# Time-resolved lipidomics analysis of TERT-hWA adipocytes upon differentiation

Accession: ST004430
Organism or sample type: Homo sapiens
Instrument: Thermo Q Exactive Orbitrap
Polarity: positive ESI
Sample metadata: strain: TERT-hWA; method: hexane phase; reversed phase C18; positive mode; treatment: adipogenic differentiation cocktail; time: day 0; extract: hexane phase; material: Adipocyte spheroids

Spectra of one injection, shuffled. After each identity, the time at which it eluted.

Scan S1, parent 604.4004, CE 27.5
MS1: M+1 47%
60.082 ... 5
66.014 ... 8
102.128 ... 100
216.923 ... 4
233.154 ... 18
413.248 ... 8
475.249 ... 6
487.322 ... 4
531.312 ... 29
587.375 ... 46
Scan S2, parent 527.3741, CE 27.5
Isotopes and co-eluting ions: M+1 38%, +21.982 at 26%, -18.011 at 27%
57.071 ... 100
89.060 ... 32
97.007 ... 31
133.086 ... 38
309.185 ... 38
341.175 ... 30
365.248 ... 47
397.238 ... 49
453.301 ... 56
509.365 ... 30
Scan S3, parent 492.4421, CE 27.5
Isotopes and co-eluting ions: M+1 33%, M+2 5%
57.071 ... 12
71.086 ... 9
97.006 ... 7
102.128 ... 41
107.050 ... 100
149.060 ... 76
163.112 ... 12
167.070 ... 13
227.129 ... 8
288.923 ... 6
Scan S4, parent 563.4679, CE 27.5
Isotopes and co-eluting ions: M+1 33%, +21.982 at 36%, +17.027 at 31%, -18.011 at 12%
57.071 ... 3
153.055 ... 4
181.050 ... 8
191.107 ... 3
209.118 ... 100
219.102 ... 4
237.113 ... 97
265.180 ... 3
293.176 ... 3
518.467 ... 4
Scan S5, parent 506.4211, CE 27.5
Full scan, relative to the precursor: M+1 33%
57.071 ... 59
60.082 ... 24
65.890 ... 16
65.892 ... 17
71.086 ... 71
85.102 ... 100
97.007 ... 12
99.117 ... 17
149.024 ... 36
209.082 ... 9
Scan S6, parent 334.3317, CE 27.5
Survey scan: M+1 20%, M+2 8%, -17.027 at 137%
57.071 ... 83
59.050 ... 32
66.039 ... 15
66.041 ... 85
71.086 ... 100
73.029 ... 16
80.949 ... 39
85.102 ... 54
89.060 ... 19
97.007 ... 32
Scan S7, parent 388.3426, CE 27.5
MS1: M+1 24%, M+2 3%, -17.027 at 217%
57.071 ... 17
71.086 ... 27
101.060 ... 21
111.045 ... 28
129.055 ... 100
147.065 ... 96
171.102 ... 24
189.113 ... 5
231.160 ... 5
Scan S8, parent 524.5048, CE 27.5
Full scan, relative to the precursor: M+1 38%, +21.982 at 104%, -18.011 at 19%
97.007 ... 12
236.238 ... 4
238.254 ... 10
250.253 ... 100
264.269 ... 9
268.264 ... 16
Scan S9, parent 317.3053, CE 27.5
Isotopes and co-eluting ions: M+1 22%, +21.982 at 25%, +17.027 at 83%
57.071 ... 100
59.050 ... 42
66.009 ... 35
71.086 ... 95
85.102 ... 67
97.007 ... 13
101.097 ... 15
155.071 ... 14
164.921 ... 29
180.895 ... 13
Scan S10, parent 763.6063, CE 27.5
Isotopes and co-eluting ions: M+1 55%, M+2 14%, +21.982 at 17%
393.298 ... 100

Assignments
S1 (604.4004): Level 4: C38H54NO5+. Elutes at 6.6 min.
Peak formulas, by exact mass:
- 233.154 C15H21O2+
- 413.248 C29H33O2+
- 475.249 C30H35O5+
- 531.312 C34H43O5+ (loss of C4H11N)
- 587.375 C38H51O5+ (loss of NH3)
S2 (527.3741): C33H51O5+; most likely C33H50O5 as [M+H]+. No structure assigned. Class: Benzene and substituted derivatives. Elutes at 5.3 min.
Peak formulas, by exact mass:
- 57.071 C4H9+
- 309.185 C21H25O2+
- 341.175 C21H25O4+
- 365.248 C25H33O2+
- 397.238 C25H33O4+
- 453.301 C29H41O4+ (loss of C4H10O)
- 509.365 C33H49O4+ (loss of H2O)
S3 (492.4421): Ion formula C31H58NO3+; adduct and structure open. Class: Fatty Acyls. Elutes at 10.5 min.
Peak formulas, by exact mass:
- 57.071 C4H9+
- 71.086 C5H11+
- 107.050 C7H7O+
- 149.060 C9H9O2+
- 163.112 C11H15O+
- 167.070 C9H11O3+
S4 (563.4679): C35H63O5+; most likely C35H62O5 as [M+H]+. No structure assigned. Elutes at 10.7 min.
Peak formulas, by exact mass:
- 181.050 C9H9O4+
- 209.118 C12H17O3+
- 219.102 C13H15O3+
- 237.113 C13H17O4+
S5 (506.4211): Ion formula C31H56NO4+; adduct and structure open. Elutes at 7.8 min.
Peak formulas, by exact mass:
- 57.071 C4H9+
- 71.086 C5H11+
- 85.102 C6H13+
- 99.117 C7H15+
- 149.024 C8H5O3+
- 209.082 C11H13O4+
S6 (334.3317): Ion formula C19H44NO3+; adduct and structure open. This ion alone may not settle the call. Elutes at 5.3 min.
Peak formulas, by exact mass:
- 57.071 C4H9+
- 59.050 C3H7O+
- 71.086 C5H11+
- 73.029 C3H5O2+
- 85.102 C6H13+
S7 (388.3426): Di(2-ethylhexyl) adipate, CCCCC(CC)COC(=O)CCCCC(=O)OCC(CC)CCCC; C22H42O4, [M+NH4]+. No standard was run. Class: Fatty Acyls. Elutes at 5.8 min.
Peak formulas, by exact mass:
- 57.071 C4H9+
- 71.086 C5H11+
- 101.060 C5H9O2+
- 111.045 C6H7O2+
- 129.055 C6H9O3+
- 147.065 C6H11O4+
- 171.102 C9H15O3+
- 189.113 C9H17O4+
- 231.160 C12H23O4+
Ranked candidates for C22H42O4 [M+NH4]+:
- Di(2-ethylhexyl) adipate, CCCCC(CC)COC(=O)CCCCC(=O)OCC(CC)CCCC (0.93)
- something else (0.07)
S8 (524.5048): C33H66NO3+; most likely C33H65NO3 as [M+H]+. No structure assigned. Class: Sphingolipids. Elutes at 10.5 min.
Peak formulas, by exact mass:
- 238.254 C16H32N+
- 250.253 C17H32N+
- 264.269 C18H34N+
- 268.264 C17H34NO+
S9 (317.3053): C19H41O3+; most likely C19H40O3 as [M+H]+. No structure assigned. Class: Organooxygen compounds. Elutes at 5.2 min.
Peak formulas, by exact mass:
- 57.071 C4H9+
- 59.050 C3H7O+
- 71.086 C5H11+
- 85.102 C6H13+
- 101.097 C6H13O+
S10 (763.6063): Ion formula C44H84NaO8+; adduct and structure open. Class: Fatty Acyls. Elutes at 5.8 min.
Peak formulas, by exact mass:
- 393.298 C22H42NaO4+
